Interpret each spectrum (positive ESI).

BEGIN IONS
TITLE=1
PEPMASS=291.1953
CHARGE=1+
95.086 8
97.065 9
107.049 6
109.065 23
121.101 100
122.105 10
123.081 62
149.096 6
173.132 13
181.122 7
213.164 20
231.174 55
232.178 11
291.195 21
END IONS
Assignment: Ion C18H27O3+, likely [M+H]+ of C18H26O3; structure open. tR 7.8 min.
Ranked candidates for C18H26O3 [M+H]+: 0.28 COC(=O)C1(C)CCCC2(C)C3CCC(=O)C=C3CCC12; 0.06 COC(=O)C1(C)CCCC2(C)C3=CC(=O)CCC3CCC12; 0.05 C=C1CCC2C(C(=O)OC)CCCC2(C)C1C=CC(C)=O; 0.61 something else
Annotated peaks: 95.086 C7H11+; 97.065 C6H9O+; 107.049 C7H7O+; 109.065 C7H9O+; 123.081 C8H11O+; 181.122 C11H17O2+; 213.164 C16H21+ loss of C2H6O3; 231.174 C16H23O+ loss of C2H4O2; 291.195 C18H27O3+ precursor

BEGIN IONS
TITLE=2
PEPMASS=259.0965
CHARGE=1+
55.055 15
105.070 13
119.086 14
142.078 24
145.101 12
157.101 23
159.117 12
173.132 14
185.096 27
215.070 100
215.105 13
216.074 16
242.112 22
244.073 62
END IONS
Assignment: Ion C15H15O4+, likely [M+H]+ of C15H14O4; structure open. tR 7.8 min.
Annotated peaks: 55.055 C4H7+; 105.070 C8H9+; 119.086 C9H11+; 142.078 C11H10+•; 157.101 C12H13+; 185.096 C13H13O+ loss of C2H2O3; 215.070 C13H11O3+ loss of C2H4O; 244.073 C14H12O4+•

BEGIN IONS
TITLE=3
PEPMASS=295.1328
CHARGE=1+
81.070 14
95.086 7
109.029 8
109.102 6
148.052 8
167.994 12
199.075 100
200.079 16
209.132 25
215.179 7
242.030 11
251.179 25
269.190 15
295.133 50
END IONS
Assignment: Ion formula C19H19O3+; adduct and structure open. tR 7.9 min.
Annotated peaks: 81.070 C6H9+; 95.086 C7H11+; 109.029 C6H5O2+; 109.102 C8H13+; 199.075 C13H11O2+ loss of C6H8O; 209.132 C16H17+ loss of C3H2O3; 295.133 C19H19O3+ precursor

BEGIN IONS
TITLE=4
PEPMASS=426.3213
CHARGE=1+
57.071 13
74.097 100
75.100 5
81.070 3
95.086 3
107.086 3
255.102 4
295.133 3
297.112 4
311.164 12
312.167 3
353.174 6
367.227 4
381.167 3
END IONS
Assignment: Ion formula C24H44NO5+; adduct and structure open. tR 7.9 min.
Annotated peaks: 57.071 C4H9+

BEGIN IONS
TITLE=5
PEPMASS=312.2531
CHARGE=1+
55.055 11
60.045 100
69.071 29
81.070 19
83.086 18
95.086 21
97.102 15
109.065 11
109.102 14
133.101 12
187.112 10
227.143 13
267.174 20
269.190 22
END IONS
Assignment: Ion formula C18H34NO3+; adduct and structure open. tR 7.9 min.
Annotated peaks: 55.055 C4H7+; 60.045 C2H6NO+; 69.071 C5H9+; 81.070 C6H9+; 83.086 C6H11+; 95.086 C7H11+; 97.102 C7H13+; 109.065 C7H9O+; 109.102 C8H13+

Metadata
Source given for the study: environmental samples
MS platform: Q Exactive HF
Preparation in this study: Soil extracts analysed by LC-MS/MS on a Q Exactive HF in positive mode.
Setting: forest
Material: forest soil
Method: positive mode LC-MS/MS, Q Exactive HF
Title: Tuebingen Forest Soil Meta-Metabolome
Accession: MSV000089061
